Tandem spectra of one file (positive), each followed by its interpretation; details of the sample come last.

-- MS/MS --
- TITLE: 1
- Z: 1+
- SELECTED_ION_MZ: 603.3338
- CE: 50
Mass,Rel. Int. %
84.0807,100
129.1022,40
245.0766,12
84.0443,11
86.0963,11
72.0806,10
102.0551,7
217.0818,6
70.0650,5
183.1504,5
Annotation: Ion formula C26H47N6O10+; adduct and structure open. Elutes at 680 s.
Peaks: 245.0766 C9H13N2O6+ | 217.0818 C8H13N2O5+ | 129.1022 C6H13N2O+ | 102.0551 C4H8NO2+ | 86.0963 C5H12N+ | 84.0807 C5H10N+ | 84.0443 C4H6NO+ | 72.0806 C4H10N+ | 70.0650 C4H8N+

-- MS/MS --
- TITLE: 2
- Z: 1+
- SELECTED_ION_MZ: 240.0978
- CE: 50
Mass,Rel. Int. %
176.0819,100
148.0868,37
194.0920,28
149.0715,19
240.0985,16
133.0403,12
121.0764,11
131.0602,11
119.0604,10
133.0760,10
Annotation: Ion C10H14N3O4+, likely [M+H]+ of C10H13N3O4; structure open. Elutes at 680 s.
Peaks: 240.0985 C10H14N3O4+ (precursor) | 194.0920 C9H12N3O2+ | 176.0819 C9H10N3O+ | 149.0715 C8H9N2O+ | 148.0868 C8H10N3+ | 133.0760 C8H9N2+ | 133.0403 C7H5N2O+ | 131.0602 C8H7N2+ | 121.0764 C7H9N2+ | 119.0604 C7H7N2+

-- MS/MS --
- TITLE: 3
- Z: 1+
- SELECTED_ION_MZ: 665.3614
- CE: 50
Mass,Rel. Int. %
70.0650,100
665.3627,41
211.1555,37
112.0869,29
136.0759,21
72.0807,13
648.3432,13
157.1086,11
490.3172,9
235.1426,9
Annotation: Ion C30H49N8O9+, likely [M+H]+ of C30H48N8O9; structure open. Elutes at 680 s.
Chance of each structure for C30H48N8O9 [M+H]+: CC(C)C(NC(=O)C(N)CCCNC(=N)N)C(=O)NC(Cc1ccc(O)cc1)C(=O)NC(C(=O)NC(CCC(=O)O)C(=O)O)C(C)C (in silico) (0.19) | something else (0.81)
Peaks: 665.3627 C30H49N8O9+ (precursor) | 211.1555 C10H19N4O+ | 157.1086 C6H13N4O+ | 136.0759 C8H10NO+ | 112.0869 C5H10N3+ | 72.0807 C4H10N+ | 70.0650 C4H8N+

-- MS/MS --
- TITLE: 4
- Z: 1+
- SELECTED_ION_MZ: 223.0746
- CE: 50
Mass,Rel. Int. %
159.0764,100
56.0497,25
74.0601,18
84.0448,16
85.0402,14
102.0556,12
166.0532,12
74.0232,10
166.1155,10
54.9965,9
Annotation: Ion C7H15N2O4S+, likely [M+H]+ of C7H14N2O4S; structure open. Class: Carboxylic acids and derivatives. Elutes at 680 s.
Chance of each structure for C7H14N2O4S [M+H]+: CS(=O)CCC(NC(=O)CN)C(=O)O (in silico) (0.13) | 2-[[(2S)-2-amino-4-methylsulfinylbutanoyl]amino]acetic acid, CS(=O)CCC(N)C(=O)NCC(=O)O (in silico) (0.07) | something else (0.80)
Peaks: 166.0532 C5H12NO3S+ | 159.0764 C6H11N2O3+ | 102.0556 C4H8NO2+ | 85.0402 C3H5N2O+ | 84.0448 C4H6NO+ | 74.0601 C3H8NO+ | 74.0232 C2H4NO2+ | 56.0497 C3H6N+

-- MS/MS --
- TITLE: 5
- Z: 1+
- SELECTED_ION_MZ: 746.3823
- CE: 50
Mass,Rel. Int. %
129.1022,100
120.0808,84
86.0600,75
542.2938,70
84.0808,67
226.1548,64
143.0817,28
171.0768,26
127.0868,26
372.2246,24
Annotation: Ion C34H52N9O10+, likely [M+H]+ of C34H51N9O10; structure open. Class: Carboxylic acids and derivatives. Elutes at 680 s.
Chance of each structure for C34H51N9O10 [M+H]+: CC(NC(=O)CNC(=O)C(CCCCN)NC(=O)C1CCCN1C(=O)CNC(=O)C1CC(O)CN1C(=O)C(Cc1ccccc1)NC(=O)CN)C(=O)O (in silico) (0.15) | something else (0.85)
Peaks: 542.2938 C23H40N7O8+ | 226.1548 C11H20N3O2+ | 171.0768 C7H11N2O3+ | 143.0817 C6H11N2O2+ | 129.1022 C6H13N2O+ | 127.0868 C6H11N2O+ | 120.0808 C8H10N+ | 86.0600 C4H8NO+ | 84.0808 C5H10N+

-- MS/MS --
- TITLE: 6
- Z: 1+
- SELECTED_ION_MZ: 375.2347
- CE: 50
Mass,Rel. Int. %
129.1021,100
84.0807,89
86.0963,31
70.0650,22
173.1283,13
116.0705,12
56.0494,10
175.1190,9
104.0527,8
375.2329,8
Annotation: Ion C15H31N6O5+, likely [M+H]+ of C15H30N6O5; structure open. Elutes at 681 s.
Peaks: 375.2329 C15H31N6O5+ (precursor) | 175.1190 C6H15N4O2+ | 173.1283 C8H17N2O2+ | 129.1021 C6H13N2O+ | 116.0705 C5H10NO2+ | 86.0963 C5H12N+ | 84.0807 C5H10N+ | 70.0650 C4H8N+ | 56.0494 C3H6N+

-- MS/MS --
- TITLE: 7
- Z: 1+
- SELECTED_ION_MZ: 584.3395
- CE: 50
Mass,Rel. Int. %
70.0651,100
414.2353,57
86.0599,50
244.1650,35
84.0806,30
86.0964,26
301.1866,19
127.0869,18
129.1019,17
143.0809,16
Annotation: Ion C26H46N7O8+, likely [M+H]+ of C26H45N7O8; structure open. Elutes at 681 s.
Peaks: 414.2353 C18H32N5O6+ | 301.1866 C13H25N4O4+ | 244.1650 C11H22N3O3+ | 143.0809 C6H11N2O2+ | 129.1019 C6H13N2O+ | 127.0869 C6H11N2O+ | 86.0964 C5H12N+ | 86.0599 C4H8NO+ | 84.0806 C5H10N+ | 70.0651 C4H8N+

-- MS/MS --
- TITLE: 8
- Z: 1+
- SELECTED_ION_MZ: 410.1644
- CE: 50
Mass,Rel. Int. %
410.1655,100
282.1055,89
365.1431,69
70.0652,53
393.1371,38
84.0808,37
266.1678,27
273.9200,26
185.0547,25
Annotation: Ion C15H25N5NaO7+, likely [M+Na]+ of C15H25N5O7; structure open. Elutes at 683 s.
Peaks: 410.1655 C15H25N5NaO7+ (precursor) | 393.1371 C15H22N4NaO7+ | 365.1431 C14H22N4NaO6+ | 282.1055 C10H17N3NaO5+ | 185.0547 C7H9N2O4+ | 84.0808 C5H10N+ | 70.0652 C4H8N+

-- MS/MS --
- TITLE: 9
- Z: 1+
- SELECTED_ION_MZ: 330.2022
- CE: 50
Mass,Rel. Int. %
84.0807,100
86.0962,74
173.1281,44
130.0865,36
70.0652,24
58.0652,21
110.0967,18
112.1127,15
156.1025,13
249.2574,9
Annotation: Ion formula C15H28N3O5+; adduct and structure open. Elutes at 683 s.
Peaks: 173.1281 C8H17N2O2+ | 156.1025 C8H14NO2+ | 130.0865 C6H12NO2+ | 112.1127 C7H14N+ | 110.0967 C7H12N+ | 86.0962 C5H12N+ | 84.0807 C5H10N+ | 70.0652 C4H8N+ | 58.0652 C3H8N+

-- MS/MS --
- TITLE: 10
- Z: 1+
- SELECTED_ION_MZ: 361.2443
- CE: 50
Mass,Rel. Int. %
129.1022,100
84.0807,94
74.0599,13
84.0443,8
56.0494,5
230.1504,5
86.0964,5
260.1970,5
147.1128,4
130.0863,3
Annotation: Ion C16H33N4O5+, likely [M+H]+ of C16H32N4O5; structure open. Elutes at 683 s.
Chance of each structure for C16H32N4O5 [M+H]+: Thr-Lys-Leu, CC(C)CC(NC(=O)C(CCCCN)NC(=O)C(N)C(C)O)C(=O)O (0.27) | Thr-Lys-Ile, CCC(C)C(NC(=O)C(CCCCN)NC(=O)C(N)C(C)O)C(=O)O (0.05) | something else (0.68)
Peaks: 260.1970 C12H26N3O3+ | 230.1504 C10H20N3O3+ | 129.1022 C6H13N2O+ | 86.0964 C5H12N+ | 84.0807 C5H10N+ | 84.0443 C4H6NO+ | 74.0599 C3H8NO+ | 56.0494 C3H6N+

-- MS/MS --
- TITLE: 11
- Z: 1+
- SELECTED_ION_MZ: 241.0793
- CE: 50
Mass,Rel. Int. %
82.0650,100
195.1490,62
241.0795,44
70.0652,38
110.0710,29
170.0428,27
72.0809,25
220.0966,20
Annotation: Ion formula C8H14N2NaO5+; adduct and structure open. Elutes at 683 s.
Chance of each structure for C8H14N2O5 [M+Na]+: Alanine glutamate, CC(N)C(=O)NC(CCC(=O)O)C(=O)O (0.24) | something else (0.76)
Peaks: 241.0795 C8H14N2NaO5+ (precursor) | 170.0428 C5H9NNaO4+ | 82.0650 C5H8N+ | 72.0809 C4H10N+ | 70.0652 C4H8N+

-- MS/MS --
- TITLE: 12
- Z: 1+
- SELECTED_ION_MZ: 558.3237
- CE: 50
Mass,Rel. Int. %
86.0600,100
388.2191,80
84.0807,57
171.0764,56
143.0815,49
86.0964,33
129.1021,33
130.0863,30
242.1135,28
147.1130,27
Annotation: Ion C24H44N7O8+, likely [M+H]+ of C24H43N7O8; structure open. Elutes at 685 s.
Peaks: 388.2191 C16H30N5O6+ | 242.1135 C10H16N3O4+ | 171.0764 C7H11N2O3+ | 147.1130 C6H15N2O2+ | 143.0815 C6H11N2O2+ | 130.0863 C6H12NO2+ | 129.1021 C6H13N2O+ | 86.0964 C5H12N+ | 86.0600 C4H8NO+ | 84.0807 C5H10N+

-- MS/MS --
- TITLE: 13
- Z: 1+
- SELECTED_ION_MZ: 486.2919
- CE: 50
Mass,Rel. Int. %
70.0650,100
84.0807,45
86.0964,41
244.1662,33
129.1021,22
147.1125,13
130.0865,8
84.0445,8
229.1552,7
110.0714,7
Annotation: Ion C22H40N5O7+, likely [M+H]+ of C22H39N5O7; structure open. Class: Polypeptides. Elutes at 686 s.
Peaks: 244.1662 C11H22N3O3+ | 229.1552 C11H21N2O3+ | 147.1125 C6H15N2O2+ | 130.0865 C6H12NO2+ | 129.1021 C6H13N2O+ | 110.0714 C5H8N3+ | 86.0964 C5H12N+ | 84.0807 C5H10N+ | 84.0445 C4H6NO+ | 70.0650 C4H8N+

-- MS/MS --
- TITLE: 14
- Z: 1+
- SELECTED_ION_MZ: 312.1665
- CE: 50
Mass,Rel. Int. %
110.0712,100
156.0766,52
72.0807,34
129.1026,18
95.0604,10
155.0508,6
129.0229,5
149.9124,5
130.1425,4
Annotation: Ion C13H22N5O4+, likely [M+H]+ of C13H21N5O4; structure open. Elutes at 687 s.
Chance of each structure for C13H21N5O4 [M+H]+: CC(C)C(NC(=O)CN)C(=O)NC(Cc1cnc[nH]1)C(=O)O (0.46) | something else (0.54)
Peaks: 156.0766 C6H10N3O2+ | 129.1026 C6H13N2O+ | 110.0712 C5H8N3+ | 95.0604 C5H7N2+ | 72.0807 C4H10N+

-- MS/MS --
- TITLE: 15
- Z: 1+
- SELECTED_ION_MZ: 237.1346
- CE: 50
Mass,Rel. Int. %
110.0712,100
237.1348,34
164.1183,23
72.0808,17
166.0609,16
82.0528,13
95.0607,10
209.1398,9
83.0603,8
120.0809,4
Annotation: Ion formula C11H17N4O2+; adduct and structure open. Elutes at 688 s.
Peaks: 237.1348 C11H17N4O2+ (precursor) | 209.1398 C10H17N4O+ | 166.0609 C7H8N3O2+ | 164.1183 C9H14N3+ | 120.0809 C8H10N+ | 110.0712 C5H8N3+ | 95.0607 C5H7N2+ | 83.0603 C4H7N2+ | 72.0808 C4H10N+

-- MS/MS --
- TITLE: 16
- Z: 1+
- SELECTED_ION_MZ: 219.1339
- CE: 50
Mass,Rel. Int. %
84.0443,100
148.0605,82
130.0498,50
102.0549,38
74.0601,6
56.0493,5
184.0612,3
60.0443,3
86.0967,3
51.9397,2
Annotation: Ion C9H19N2O4+, likely [M+H]+ of C9H18N2O4; structure open. Elutes at 688 s.
Peaks: 148.0605 C5H10NO4+ | 130.0498 C5H8NO3+ | 102.0549 C4H8NO2+ | 84.0443 C4H6NO+ | 74.0601 C3H8NO+ | 56.0493 C3H6N+

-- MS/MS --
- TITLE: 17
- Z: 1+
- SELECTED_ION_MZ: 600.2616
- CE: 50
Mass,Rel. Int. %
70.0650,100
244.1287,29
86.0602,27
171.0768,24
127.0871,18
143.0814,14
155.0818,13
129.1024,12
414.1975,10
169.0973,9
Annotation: Ion C24H38N7O11+, likely [M+H]+ of C24H37N7O11; structure open. Elutes at 689 s.
Peaks: 244.1287 C10H18N3O4+ | 171.0768 C7H11N2O3+ | 169.0973 C8H13N2O2+ | 155.0818 C7H11N2O2+ | 143.0814 C6H11N2O2+ | 129.1024 C6H13N2O+ | 127.0871 C6H11N2O+ | 86.0602 C4H8NO+ | 70.0650 C4H8N+

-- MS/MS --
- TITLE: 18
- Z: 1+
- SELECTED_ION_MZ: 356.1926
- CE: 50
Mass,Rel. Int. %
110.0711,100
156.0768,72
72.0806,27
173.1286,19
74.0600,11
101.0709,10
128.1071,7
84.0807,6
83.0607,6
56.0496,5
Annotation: Ion C15H26N5O5+, likely [M+H]+ of C15H25N5O5; structure open. Elutes at 690 s.
Chance of each structure for C15H25N5O5 [M+H]+: CC(C)C(NC(=O)C(N)C(C)O)C(=O)NC(Cc1cnc[nH]1)C(=O)O (0.47) | something else (0.53)
Peaks: 173.1286 C8H17N2O2+ | 156.0768 C6H10N3O2+ | 128.1071 C7H14NO+ | 110.0711 C5H8N3+ | 101.0709 C4H9N2O+ | 84.0807 C5H10N+ | 83.0607 C4H7N2+ | 74.0600 C3H8NO+ | 72.0806 C4H10N+ | 56.0496 C3H6N+

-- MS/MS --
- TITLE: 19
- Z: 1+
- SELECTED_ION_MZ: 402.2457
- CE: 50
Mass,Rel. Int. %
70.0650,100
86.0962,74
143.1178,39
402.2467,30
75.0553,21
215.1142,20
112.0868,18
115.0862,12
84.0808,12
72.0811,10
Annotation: Ion C16H32N7O5+, likely [M+H]+ of C16H31N7O5; structure open. Class: Polypeptides. Elutes at 690 s.
Peaks: 402.2467 C16H32N7O5+ (precursor) | 215.1142 C8H15N4O3+ | 143.1178 C7H15N2O+ | 115.0862 C5H11N2O+ | 112.0868 C5H10N3+ | 86.0962 C5H12N+ | 84.0808 C5H10N+ | 75.0553 C2H7N2O+ | 72.0811 C4H10N+ | 70.0650 C4H8N+

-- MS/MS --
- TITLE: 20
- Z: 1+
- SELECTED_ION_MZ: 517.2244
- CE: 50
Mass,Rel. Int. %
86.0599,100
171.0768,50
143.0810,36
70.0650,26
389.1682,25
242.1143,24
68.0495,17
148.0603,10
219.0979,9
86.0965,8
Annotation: Ion C20H33N6O10+, likely [M+H]+ of C20H32N6O10; structure open. Elutes at 690 s.
Peaks: 171.0768 C7H11N2O3+ | 148.0603 C5H10NO4+ | 143.0810 C6H11N2O2+ | 86.0965 C5H12N+ | 86.0599 C4H8NO+ | 70.0650 C4H8N+ | 68.0495 C4H6N+

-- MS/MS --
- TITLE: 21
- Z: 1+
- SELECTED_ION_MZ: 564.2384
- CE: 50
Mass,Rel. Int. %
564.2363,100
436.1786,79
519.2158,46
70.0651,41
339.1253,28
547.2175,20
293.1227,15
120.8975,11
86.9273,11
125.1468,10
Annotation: Ion C22H35N7NaO9+, likely [M+Na]+ of C22H35N7O9; structure open. Elutes at 690 s.
Peaks: 564.2363 C22H35N7NaO9+ (precursor) | 519.2158 C21H32N6NaO8+ | 339.1253 C9H19N6O8+ | 70.0651 C4H8N+

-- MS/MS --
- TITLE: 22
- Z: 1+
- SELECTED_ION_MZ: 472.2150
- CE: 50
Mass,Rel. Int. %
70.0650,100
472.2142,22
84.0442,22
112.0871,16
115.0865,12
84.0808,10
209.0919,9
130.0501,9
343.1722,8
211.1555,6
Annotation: Ion C18H30N7O8+, likely [M+H]+ of C18H29N7O8; structure open. Elutes at 691 s.
Chance of each structure for C18H29N7O8 [M+H]+: N=C(N)NCCCC(NC(=O)C1CCC(=O)N1)C(=O)NCC(=O)NC(CCC(=O)O)C(=O)O (in silico) (0.15) | something else (0.85)
Peaks: 472.2142 C18H30N7O8+ (precursor) | 343.1722 C13H23N6O5+ | 211.1555 C10H19N4O+ | 209.0919 C10H13N2O3+ | 130.0501 C5H8NO3+ | 115.0865 C5H11N2O+ | 112.0871 C5H10N3+ | 84.0808 C5H10N+ | 84.0442 C4H6NO+ | 70.0650 C4H8N+

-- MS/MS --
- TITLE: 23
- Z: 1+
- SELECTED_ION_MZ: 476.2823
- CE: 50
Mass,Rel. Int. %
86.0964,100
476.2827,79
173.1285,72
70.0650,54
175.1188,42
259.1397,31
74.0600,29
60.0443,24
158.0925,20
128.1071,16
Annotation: Ion C19H38N7O7+, likely [M+H]+ of C19H37N7O7; structure open. Elutes at 691 s.
Chance of each structure for C19H37N7O7 [M+H]+: CCC(C)C(NC(=O)C(N)CO)C(=O)NC(C(=O)NC(CCCNC(=N)N)C(=O)O)C(C)O (in silico) (0.19) | something else (0.81)
Peaks: 476.2827 C19H38N7O7+ (precursor) | 259.1397 C10H19N4O4+ | 175.1188 C6H15N4O2+ | 173.1285 C8H17N2O2+ | 158.0925 C6H12N3O2+ | 128.1071 C7H14NO+ | 86.0964 C5H12N+ | 74.0600 C3H8NO+ | 70.0650 C4H8N+ | 60.0443 C2H6NO+

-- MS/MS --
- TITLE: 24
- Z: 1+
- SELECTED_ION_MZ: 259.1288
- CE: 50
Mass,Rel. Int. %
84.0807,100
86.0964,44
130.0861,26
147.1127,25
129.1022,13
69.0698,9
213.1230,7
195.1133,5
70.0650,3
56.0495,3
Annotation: Ion C11H19N2O5+, likely [M+H]+ of C11H18N2O5; structure open. Class: Carboxylic acids and derivatives. Elutes at 692 s.
Peaks: 213.1230 C10H17N2O3+ | 195.1133 C10H15N2O2+ | 147.1127 C6H15N2O2+ | 130.0861 C6H12NO2+ | 129.1022 C6H13N2O+ | 86.0964 C5H12N+ | 84.0807 C5H10N+ | 69.0698 C5H9+

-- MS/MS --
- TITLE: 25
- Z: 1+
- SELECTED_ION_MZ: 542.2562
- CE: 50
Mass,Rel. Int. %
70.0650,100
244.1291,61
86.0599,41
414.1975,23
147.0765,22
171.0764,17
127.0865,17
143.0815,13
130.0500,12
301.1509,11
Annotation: Ion C22H36N7O9+, likely [M+H]+ of C22H35N7O9; structure open. Elutes at 692 s.
Peaks: 414.1975 C17H28N5O7+ | 301.1509 C12H21N4O5+ | 244.1291 C10H18N3O4+ | 171.0764 C7H11N2O3+ | 147.0765 C5H11N2O3+ | 143.0815 C6H11N2O2+ | 130.0500 C5H8NO3+ | 127.0865 C6H11N2O+ | 86.0599 C4H8NO+ | 70.0650 C4H8N+

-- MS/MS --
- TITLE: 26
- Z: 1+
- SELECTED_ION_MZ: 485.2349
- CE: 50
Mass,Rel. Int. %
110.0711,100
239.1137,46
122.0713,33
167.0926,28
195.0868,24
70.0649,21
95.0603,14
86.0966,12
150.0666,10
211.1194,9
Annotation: Ion C20H33N6O8+, likely [M+H]+ of C20H32N6O8; structure open. Class: Polypeptides. Elutes at 692 s.
Peaks: 239.1137 C10H15N4O3+ | 211.1194 C9H15N4O2+ | 167.0926 C7H11N4O+ | 150.0666 C7H8N3O+ | 122.0713 C6H8N3+ | 110.0711 C5H8N3+ | 95.0603 C5H7N2+ | 86.0966 C5H12N+ | 70.0649 C4H8N+

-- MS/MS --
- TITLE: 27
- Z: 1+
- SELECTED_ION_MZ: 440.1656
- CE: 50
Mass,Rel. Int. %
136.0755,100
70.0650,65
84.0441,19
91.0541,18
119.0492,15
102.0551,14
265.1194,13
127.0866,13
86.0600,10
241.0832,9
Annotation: Ion C19H26N3O9+, likely [M+H]+ of C19H25N3O9; structure open. Elutes at 692 s.
Chance of each structure for C19H25N3O9 [M+H]+: Tyr-Glu-Glu, NC(Cc1ccc(O)cc1)C(=O)NC(CCC(=O)O)C(=O)NC(CCC(=O)O)C(=O)O (0.49) | Glu-Tyr-Glu, NC(CCC(=O)O)C(=O)NC(Cc1ccc(O)cc1)C(=O)NC(CCC(=O)O)C(=O)O (0.18) | something else (0.33)
Peaks: 136.0755 C8H10NO+ | 127.0866 C6H11N2O+ | 119.0492 C8H7O+ | 102.0551 C4H8NO2+ | 91.0541 C7H7+ | 86.0600 C4H8NO+ | 84.0441 C4H6NO+ | 70.0650 C4H8N+

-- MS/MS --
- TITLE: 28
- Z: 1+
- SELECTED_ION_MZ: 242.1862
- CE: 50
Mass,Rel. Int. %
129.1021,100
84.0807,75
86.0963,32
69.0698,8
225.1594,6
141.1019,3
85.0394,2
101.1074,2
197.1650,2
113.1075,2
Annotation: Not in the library, but it fragments like H-Lys-Leu-OH (CC(C)CC(NC(=O)C(N)CCCCN)C(=O)O) offset by -18.0106 = -H2O. Ion formula C12H24N3O2+. The link is tentative. Elutes at 693 s.
Peaks: 225.1594 C12H21N2O2+ | 197.1650 C11H21N2O+ | 129.1021 C6H13N2O+ | 101.1074 C5H13N2+ | 86.0963 C5H12N+ | 84.0807 C5H10N+

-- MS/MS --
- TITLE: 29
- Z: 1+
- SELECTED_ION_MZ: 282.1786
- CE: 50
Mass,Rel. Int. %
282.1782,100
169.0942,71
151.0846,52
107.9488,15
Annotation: Ion formula C12H25N3NaO3+; adduct and structure open. Elutes at 693 s.
Peaks: 282.1782 C12H25N3NaO3+ (precursor) | 169.0942 C6H14N2NaO2+ | 151.0846 C6H12N2NaO+

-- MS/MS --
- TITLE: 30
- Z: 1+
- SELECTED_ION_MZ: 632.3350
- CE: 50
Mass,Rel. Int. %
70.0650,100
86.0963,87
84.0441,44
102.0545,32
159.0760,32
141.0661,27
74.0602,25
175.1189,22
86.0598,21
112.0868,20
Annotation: Ion C25H46N9O10+, likely [M+H]+ of C25H45N9O10; structure open. Class: Polypeptides. Elutes at 694 s.
Peaks: 175.1189 C6H15N4O2+ | 159.0760 C6H11N2O3+ | 141.0661 C6H9N2O2+ | 112.0868 C5H10N3+ | 102.0545 C4H8NO2+ | 86.0963 C5H12N+ | 86.0598 C4H8NO+ | 84.0441 C4H6NO+ | 74.0602 C3H8NO+ | 70.0650 C4H8N+

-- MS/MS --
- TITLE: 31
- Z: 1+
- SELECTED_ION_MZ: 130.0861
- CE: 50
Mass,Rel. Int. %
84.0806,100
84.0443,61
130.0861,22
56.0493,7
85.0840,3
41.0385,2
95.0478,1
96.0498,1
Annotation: Ion formula C6H12NO2+; adduct and structure open. Class: Carboxylic acids and derivatives. Possibly formed in the source. Elutes at 695 s.
Peaks: 130.0861 C6H12NO2+ (precursor) | 84.0806 C5H10N+ | 84.0443 C4H6NO+ | 56.0493 C3H6N+

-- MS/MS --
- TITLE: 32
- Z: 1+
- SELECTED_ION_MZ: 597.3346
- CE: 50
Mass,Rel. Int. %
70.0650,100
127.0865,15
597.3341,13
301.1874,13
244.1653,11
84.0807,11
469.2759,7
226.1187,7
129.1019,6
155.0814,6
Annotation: Ion C26H45N8O8+, likely [M+H]+ of C26H44N8O8; structure open. Elutes at 696 s.
Chance of each structure for C26H44N8O8 [M+H]+: CC(N)C(=O)NCC(=O)N1CCCC1C(=O)NC(C)C(=O)NCC(=O)N1CCCC1C(=O)NC(CCCCN)C(=O)O (in silico) (0.19) | something else (0.81)
Peaks: 597.3341 C26H45N8O8+ (precursor) | 469.2759 C21H37N6O6+ | 244.1653 C11H22N3O3+ | 226.1187 C10H16N3O3+ | 155.0814 C7H11N2O2+ | 129.1019 C6H13N2O+ | 127.0865 C6H11N2O+ | 84.0807 C5H10N+ | 70.0650 C4H8N+

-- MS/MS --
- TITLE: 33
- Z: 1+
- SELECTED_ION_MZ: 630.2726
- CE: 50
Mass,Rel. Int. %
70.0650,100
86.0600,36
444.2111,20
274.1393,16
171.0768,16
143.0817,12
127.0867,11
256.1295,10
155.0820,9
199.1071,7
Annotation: Ion C25H40N7O12+, likely [M+H]+ of C25H39N7O12; structure open. Elutes at 697 s.
Peaks: 274.1393 C11H20N3O5+ | 199.1071 C9H15N2O3+ | 171.0768 C7H11N2O3+ | 155.0820 C7H11N2O2+ | 143.0817 C6H11N2O2+ | 127.0867 C6H11N2O+ | 86.0600 C4H8NO+ | 70.0650 C4H8N+

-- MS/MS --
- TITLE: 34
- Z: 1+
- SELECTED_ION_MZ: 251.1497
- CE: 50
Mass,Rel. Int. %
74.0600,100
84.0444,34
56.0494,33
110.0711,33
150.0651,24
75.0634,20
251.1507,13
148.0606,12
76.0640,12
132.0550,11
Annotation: Ion formula C12H19N4O2+; adduct and structure open. Elutes at 698 s.
Chance of each structure for C12H18N4O2 [M+H]+: Cyclo(histidyl-leucyl), CC(C)CC1NC(=O)C(Cc2cnc[nH]2)NC1=O (0.26) | something else (0.74)
Peaks: 251.1507 C12H19N4O2+ (precursor) | 150.0651 C7H8N3O+ | 132.0550 C7H6N3+ | 110.0711 C5H8N3+ | 84.0444 C4H6NO+ | 74.0600 C3H8NO+ | 56.0494 C3H6N+

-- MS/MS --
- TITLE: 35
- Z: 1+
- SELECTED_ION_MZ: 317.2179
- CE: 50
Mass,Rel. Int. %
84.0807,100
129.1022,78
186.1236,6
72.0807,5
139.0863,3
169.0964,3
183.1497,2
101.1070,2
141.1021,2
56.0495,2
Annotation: Ion C14H29N4O4+, likely [M+H]+ of C14H28N4O4; structure open. Class: Polypeptides. Elutes at 699 s.
Peaks: 186.1236 C8H16N3O2+ | 129.1022 C6H13N2O+ | 84.0807 C5H10N+ | 72.0807 C4H10N+

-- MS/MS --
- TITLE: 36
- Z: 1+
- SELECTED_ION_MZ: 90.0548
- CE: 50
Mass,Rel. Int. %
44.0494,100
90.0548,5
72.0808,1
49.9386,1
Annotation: Ion formula C3H8NO2+; adduct and structure open. Possibly formed in the source. Elutes at 699 s.
Peaks: 90.0548 C3H8NO2+ (precursor) | 44.0494 C2H6N+

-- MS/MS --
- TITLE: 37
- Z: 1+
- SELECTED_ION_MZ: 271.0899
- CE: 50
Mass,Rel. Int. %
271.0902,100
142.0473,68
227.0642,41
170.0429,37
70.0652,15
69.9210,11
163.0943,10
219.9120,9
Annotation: Ion C9H16N2NaO6+, likely [M+Na]+ of C9H16N2O6; structure open. Elutes at 702 s.
Chance of each structure for C9H16N2O6 [M+Na]+: Thr-Glu, CC(O)C(N)C(=O)NC(CCC(=O)O)C(=O)O (0.43) | something else (0.57)
Peaks: 271.0902 C9H16N2NaO6+ (precursor) | 227.0642 C7H12N2NaO5+ | 170.0429 C5H9NNaO4+ | 142.0473 C4H9NNaO3+ | 70.0652 C4H8N+

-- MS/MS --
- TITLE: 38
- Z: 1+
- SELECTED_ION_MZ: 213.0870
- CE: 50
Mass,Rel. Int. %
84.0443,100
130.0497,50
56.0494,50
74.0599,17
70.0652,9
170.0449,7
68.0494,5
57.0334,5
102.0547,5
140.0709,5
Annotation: Ion formula C9H13N2O4+; adduct and structure open. Class: Carboxylic acids and derivatives. Elutes at 702 s.
Peaks: 170.0449 C7H8NO4+ | 140.0709 C7H10NO2+ | 130.0497 C5H8NO3+ | 102.0547 C4H8NO2+ | 84.0443 C4H6NO+ | 74.0599 C3H8NO+ | 70.0652 C4H8N+ | 68.0494 C4H6N+ | 57.0334 C3H5O+ | 56.0494 C3H6N+

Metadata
MS platform: Thermo Orbitrap Exploris 240
Run type: pooled QC
Run details: material: Bacterial cells
Data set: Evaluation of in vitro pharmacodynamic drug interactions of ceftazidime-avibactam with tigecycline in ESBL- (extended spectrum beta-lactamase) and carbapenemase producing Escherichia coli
